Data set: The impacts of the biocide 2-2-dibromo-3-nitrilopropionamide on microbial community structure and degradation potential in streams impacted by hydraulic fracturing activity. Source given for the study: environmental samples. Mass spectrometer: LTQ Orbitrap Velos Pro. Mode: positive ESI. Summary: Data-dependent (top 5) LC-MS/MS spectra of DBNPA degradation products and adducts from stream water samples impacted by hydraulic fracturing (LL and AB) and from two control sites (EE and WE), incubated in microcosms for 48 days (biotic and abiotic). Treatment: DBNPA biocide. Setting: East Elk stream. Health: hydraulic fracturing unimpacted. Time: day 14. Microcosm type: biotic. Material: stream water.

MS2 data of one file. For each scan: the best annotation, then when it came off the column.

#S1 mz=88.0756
51.9980 3
59.0082 3
59.0497 3
70.0651 100 C4H8N+ (H2O lost)
71.0490 18 C4H7O+ (NH3 lost)
Result: Likely formula C4H9NO ([M+H]+, ion C4H10NO+). Confidence 0.86. Eluted at 0.2 min.
Structure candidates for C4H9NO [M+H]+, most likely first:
  3-aminobut-3-en-2-ol, C=C(N)C(C)O, p=0.12
  1-aminobut-3-en-1-ol, C=CCC(N)O, p=0.04
  2-methylazetidin-2-ol, CC1(O)CCN1, p=0.04
  not listed, p=0.80

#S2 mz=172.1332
96.0808 8 C6H10N+ (C3H8O2 lost)
113.1073 15
114.0913 100 C6H12NO+ (C3H6O lost)
120.0237 4
129.1023 3
130.0863 4
136.1122 10 C9H14N+ (2 H2O lost)
154.1227 55 C9H16NO+ (H2O lost)
154.1340 23
155.1179 13
Result: Composition C9H18NO2+; not identified further. Confidence 0.99. Eluted at 15.9 min.

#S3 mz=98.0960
56.0497 5 C3H6N+ (C3H6 lost)
70.0651 12 C4H8N+ (C2H4 lost)
71.0854 11 C5H11+ (HCN lost)
81.0698 100 C6H9+ (NH3 lost)
90.0216 5
92.9172 5
Result: Composition C6H12N+; not identified further. Confidence 0.97. Eluted at 15.7 min.

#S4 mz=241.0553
137.0350 4
158.8178 3
170.0223 15
180.0406 40 C7H6N3O3+ (CH3NO2 lost)
197.0334 5
197.0671 100 C7H9N4O3+ (CO2 lost)
206.0201 3
214.0482 11
223.0463 71 C8H7N4O4+ (H2O lost)
224.0303 55 C8H6N3O5+ (NH3 lost)
Result: Best formula C8H8N4O5 as [M+H]+; not identified further. Eluted at 6.6 min.

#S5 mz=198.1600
109.0078 3
111.0917 21 C6H11N2+ (C4H9NO lost)
120.0236 24
128.0029 2
133.9444 3
154.1339 27 C8H16N3+ (C2H4O lost)
169.9300 16
180.1496 100 C10H18N3+ (H2O lost)
193.9297 3
195.9462 5
Result: Composition C10H20N3O+; not identified further. Confidence 0.97. Eluted at 2.3 min.

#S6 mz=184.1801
96.0809 22 C6H10N+ (C4H12N2 lost)
98.0966 23 C6H12N+ (C4H10N2 lost)
105.0336 5
106.0370 4
120.0238 17
126.1280 17 C8H16N+ (C2H6N2 lost)
139.1233 100 C8H15N2+ (C2H7N lost)
165.9019 2
166.9590 19
167.1546 34 C10H19N2+ (NH3 lost)
Result: Likely formula C10H21N3 ([M+H]+, ion C10H22N3+). Confidence 0.71. Eluted at 1.9 min.

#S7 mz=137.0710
81.0448 3
82.0287 5 C4H4NO+ (C3H5N lost)
82.0651 9 C5H8N+ (C2HNO lost)
92.0494 7 C6H6N+ (CH3NO lost)
107.9868 7
109.0396 18 C5H5N2O+ (C2H4 lost)
109.0761 39 C6H9N2+ (CO lost)
110.0601 100 C6H8NO+ (HCN lost)
120.0237 11
125.9975 6
Result: Composition C7H9N2O+; not identified further. Confidence 1.00. Eluted at 18.4 min.

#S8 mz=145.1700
72.0807 19 C4H10N+ (C4H11N lost)
86.0964 6 C5H12N+ (C3H9N lost)
100.1121 100 C6H14N+ (C2H7N lost)
103.9557 6
117.0699 3
117.1385 4
120.0237 44
127.1312 6
128.1070 7
128.1434 44 C8H18N+ (NH3 lost)
Result: Likely formula C8H20N2 ([M+H]+, ion C8H21N2+). Class: Organonitrogen compounds. Confidence 0.92. Eluted at 16.2 min.
Structure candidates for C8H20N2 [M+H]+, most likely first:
  N',N'-diethylbutane-1,4-diamine, CCN(CC)CCCCN, p=0.17
  not listed, p=0.83

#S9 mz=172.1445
85.0759 6 C4H9N2+ (C4H9NO lost)
86.0599 8 C4H8NO+ (C4H10N2 lost)
95.9775 6
113.1073 31 C6H13N2+ (C2H5NO lost)
114.0914 100 C6H12NO+ (C2H6N2 lost)
120.0236 34
129.1020 11 C6H13N2O+ (C2H5N lost)
145.0273 7
154.1338 48 C8H16N3+ (H2O lost)
155.1178 42 C8H15N2O+ (NH3 lost)
Result: Likely formula C8H17N3O ([M+H]+, ion C8H18N3O+). Class: Carboxylic acids and derivatives. Confidence 0.88. Eluted at 29.8 min.

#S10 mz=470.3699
209.1650 17 C12H21N2O+
210.1490 10 C12H20NO2+
244.2020 19 C12H26N3O2+
336.2281 17 C20H32O4+•
337.2122 16
343.3067 28 C18H39N4O2+
354.2388 10 C18H32N3O4+
435.3332 37 C24H43N4O3+ (H2O + NH3 lost)
452.3595 34 C24H46N5O3+ (H2O lost)
453.3438 100 C24H45N4O4+ (NH3 lost)
Result: Likely formula C24H47N5O4 ([M+H]+, ion C24H48N5O4+). Confidence 0.88. Eluted at 26.6 min.

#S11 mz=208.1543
70.0651 5 C4H8N+
88.0757 11 C4H10NO+
94.0651 2
96.0807 9 C6H10N+
114.0913 4 C6H12NO+ (C3H10O3 lost)
120.0236 4
132.1019 17 C6H14NO2+ (C3H8O2 lost)
146.1176 100 C7H16NO2+ (C2H6O2 lost)
150.1125 51 C6H16NO3+ (C3H6O lost)
190.1438 4
Result: Likely formula C9H21NO4 ([M+H]+, ion C9H22NO4+). Confidence 0.92. Eluted at 15.9 min.

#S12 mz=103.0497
58.0652 12
75.0553 6 C2H7N2O+ (CO lost)
84.0808 2
85.0396 7 C3H5N2O+ (H2O lost)
85.0760 2
86.0237 100 C3H4NO2+ (NH3 lost)
86.0601 2
86.0964 5
Result: Likely formula C3H6N2O2 ([M+H]+, ion C3H7N2O2+). Confidence 0.97. Eluted at 15.6 min.
Structure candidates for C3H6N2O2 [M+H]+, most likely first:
  Malonamide, NC(=O)CC(N)=O, p=0.19
  3-aminooxirane-2-carboxamide, NC(=O)C1OC1N, p=0.04
  2-formamidoacetamide, NC(=O)CNC=O, p=0.04
  not listed, p=0.73

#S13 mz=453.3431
209.1649 33 C12H21N2O+
210.1489 7 C12H20NO2+
210.1682 4
226.1914 10 C12H24N3O+
326.2804 3
336.2281 21 C18H30N3O3+
337.2316 5
417.3224 5 C24H41N4O2+ (2 H2O lost)
435.3330 100 C24H43N4O3+ (H2O lost)
436.3365 31
Result: Composition C24H45N4O4+; not identified further. Class: Lactams. Confidence 1.00. Eluted at 0.2 min.

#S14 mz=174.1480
81.0699 1
96.0807 1
98.0964 32 C6H12N+ (C3H8O2 lost)
112.1121 1
114.0914 5 C6H12NO+ (C3H8O lost)
116.1070 28 C6H14NO+ (C3H6O lost)
120.0236 3
130.1226 1
138.1278 10 C9H16N+ (2 H2O lost)
156.1383 100 C9H18NO+ (H2O lost)
Result: Likely formula C9H19NO2 ([M+H]+, ion C9H20NO2+). Confidence 0.98. Eluted at 15.8 min.

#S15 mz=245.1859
100.1121 18 C6H14N+
117.1387 7 C6H17N2+
120.0236 4
209.1649 100 C12H21N2O+ (2 H2O lost)
210.1489 8 C12H20NO2+ (H2O + NH3 lost)
224.9854 3
226.9229 2
227.1755 55 C12H23N2O2+ (H2O lost)
228.1595 2
242.9957 1
Result: Likely formula C12H24N2O3 ([M+H]+, ion C12H25N2O3+). Confidence 0.97. Eluted at 9.5 min.
Structure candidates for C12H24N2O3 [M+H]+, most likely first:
  6-(6-aminohexylamino)-6-oxohexanoic acid, NCCCCCCNC(=O)CCCCC(=O)O (in silico), p=0.14
  not listed, p=0.86

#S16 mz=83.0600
56.0495 100 C3H6N+ (HCN lost)
61.0795 28
66.0624 30
Result: Likely formula C4H6N2 ([M+H]+, ion C4H7N2+). Confidence 0.98. Eluted at 14.2 min.
Structure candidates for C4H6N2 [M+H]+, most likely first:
  Fomepizole, Cc1cn[nH]c1, p=0.30
  1-Methylimidazole, Cn1ccnc1, p=0.06
  4-methylimidazole, Cc1cnc[nH]1, p=0.03
  not listed, p=0.61

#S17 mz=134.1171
72.0807 38 C4H10N+ (C2H6O2 lost)
106.9919 8
116.1070 100 C6H14NO+ (H2O lost)
116.9762 6
120.0236 25
Result: Likely formula C6H15NO2 ([M+H]+, ion C6H16NO2+). Class: Organonitrogen compounds. Confidence 0.98. Eluted at 2.0 min.

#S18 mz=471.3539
209.1650 19 C12H21N2O+
210.1490 16 C12H20NO2+
226.1915 6 C12H24N3O+
227.1755 6 C12H23N2O2+
245.1860 11 C12H25N2O3+
336.2282 12 C20H32O4+•
337.2122 22
343.3068 18 C18H39N4O2+
435.3332 33 C24H43N4O3+ (2 H2O lost)
453.3436 100 C24H45N4O4+ (H2O lost)
Result: Likely formula C24H46N4O5 ([M+H]+, ion C24H47N4O5+). Class: Fatty Acyls. Confidence 0.94. Eluted at 32.2 min.
Structure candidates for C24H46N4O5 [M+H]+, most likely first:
  NCCCCCCNC(=O)CCCCC(=O)NCCCCCCNC(=O)CCCCC(=O)O, p=0.51
  not listed, p=0.49

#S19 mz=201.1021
108.0444 100 C6H6NO+ (C6H7N lost)
120.0237 27
159.1170 2
159.9455 5
159.9822 2
174.0336 4
178.9116 2
184.0757 9 C12H10NO+ (NH3 lost)
191.9246 33
201.1025 3 C12H13N2O+ precursor
Result: Likely formula C12H12N2O ([M+H]+, ion C12H13N2O+). Class: Benzene and substituted derivatives. Confidence 0.91. Eluted at 11.3 min.
Structure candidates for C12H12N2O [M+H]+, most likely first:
  4,4`-Oxydianiline, Nc1ccc(Oc2ccc(N)cc2)cc1, p=0.21
  2-(2-aminophenoxy)aniline, Nc1ccccc1Oc1ccccc1N, p=0.13
  not listed, p=0.66

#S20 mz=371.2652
209.1649 1
227.1755 4
244.2020 10 C12H26N3O2+
325.8610 2
336.2279 6 C18H30N3O3+ (H2O + NH3 lost)
337.2121 21
352.9081 9
353.2549 5 C18H33N4O3+ (H2O lost)
354.2388 100 C18H32N3O4+ (NH3 lost)
355.0698 19
Result: Likely formula C18H34N4O4 ([M+H]+, ion C18H35N4O4+). Confidence 0.96. Eluted at 22.3 min.
Structure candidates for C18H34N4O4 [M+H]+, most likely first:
  N'-[6-[(6-amino-6-oxohexanoyl)amino]hexyl]hexanediamide, NC(=O)CCCCC(=O)NCCCCCCNC(=O)CCCCC(N)=O, p=0.39
  not listed, p=0.61

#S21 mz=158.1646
72.0807 18 C4H10N+ (C4H10N2 lost)
87.0553 4
87.0916 29 C4H11N2+ (C4H9N lost)
98.0964 4 C6H12N+ (C2H8N2 lost)
106.9919 55
115.1230 46 C6H15N2+ (C2H5N lost)
116.9763 44
120.0236 25
140.9528 33
141.1386 100 C8H17N2+ (NH3 lost)
Result: Likely formula C8H19N3 ([M+H]+, ion C8H20N3+). Confidence 0.93. Eluted at 15.5 min.
Structure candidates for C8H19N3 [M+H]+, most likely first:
  1,4,7-Triazacycloundecane, C1CCNCCNCCNC1, p=0.09
  N=CCCCNCCCCN (in silico), p=0.05
  not listed, p=0.86

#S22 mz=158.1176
72.0808 4
106.9919 8
112.0756 2
112.1120 2
113.0597 10 C6H9O2+ (C2H7N lost)
114.0913 38 C6H12NO+ (C2H4O lost)
116.9762 7
120.0237 2
140.1070 100 C8H14NO+ (H2O lost)
141.1389 2
Result: Likely formula C8H15NO2 ([M+H]+, ion C8H16NO2+). Confidence 0.89. Eluted at 2.4 min.

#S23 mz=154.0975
58.0646 1
84.0808 18 C5H10N+ (C2H2N2O lost)
109.0762 2
111.0917 25 C6H11N2+ (HNCO lost)
120.0237 9
126.1026 8 C6H12N3+ (CO lost)
127.0867 8 C6H11N2O+ (HCN lost)
137.0711 100 C7H9N2O+ (NH3 lost)
Result: Composition C7H12N3O+; not identified further. Confidence 1.00. Eluted at 17.5 min.

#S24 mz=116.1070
60.9078 7
66.0607 6
83.8871 6
93.0189 7
93.8726 7
98.0965 100 C6H12N+ (H2O lost)
99.0557 8
103.9159 6
106.0287 6
Result: Composition C6H14NO+; not identified further. Confidence 1.00. Eluted at 3.0 min.

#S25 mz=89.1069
58.0646 1
68.9936 1
72.0808 100 C4H10N+ (NH3 lost)
77.9988 3
82.9966 1
87.0041 2
Result: Likely formula C4H12N2 ([M+H]+, ion C4H13N2+). Class: Organonitrogen compounds. Confidence 0.96. Eluted at 6.7 min.
Structure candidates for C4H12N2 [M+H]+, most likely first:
  N-Ethylethylenediamine, CCNCCN, p=0.10
  Putrescine, NCCCCN, p=0.10
  not listed, p=0.80

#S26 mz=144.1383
72.0807 73 C4H10N+ (C4H8O lost)
74.0963 26 C4H12N+ (C4H6O lost)
84.0805 6 C5H10N+ (C3H8O lost)
98.0964 100 C6H12N+ (C2H6O lost)
100.1121 97 C6H14N+ (C2H4O lost)
116.0032 12
116.1070 40 C6H14NO+ (C2H4 lost)
120.0236 48
126.1278 43 C8H16N+ (H2O lost)
127.0079 9
Result: Likely formula C8H17NO ([M+H]+, ion C8H18NO+). Confidence 0.89. Eluted at 2.2 min.
Structure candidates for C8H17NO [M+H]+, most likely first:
  3-(diethylamino)butan-2-one, CCN(CC)C(C)C(C)=O, p=0.13
  not listed, p=0.87

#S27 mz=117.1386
58.0644 2
67.0077 2
72.0807 3
82.9427 2
100.1121 100 C6H14N+ (NH3 lost)
Result: Likely formula C6H16N2 ([M+H]+, ion C6H17N2+). Class: Organonitrogen compounds. Confidence 0.98. Eluted at 16.5 min.
Structure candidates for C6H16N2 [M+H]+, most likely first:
  1,6-Hexanediamine, NCCCCCCN, p=0.09
  N'-propylpropane-1,3-diamine, CCCNCCCN, p=0.03
  not listed, p=0.88

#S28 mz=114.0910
70.0651 7 C4H8N+ (C2H4O lost)
72.0808 100 C4H10N+ (C2H2O lost)
86.0598 7 C4H8NO+ (C2H4 lost)
86.0964 11 C5H12N+ (CO lost)
92.9277 4
96.0808 31 C6H10N+ (H2O lost)
97.0651 7 C6H9O+ (NH3 lost)
97.0842 13
98.0213 4
104.0675 4
Result: Likely formula C6H11NO ([M+H]+, ion C6H12NO+). Confidence 0.96. Eluted at 2.0 min.
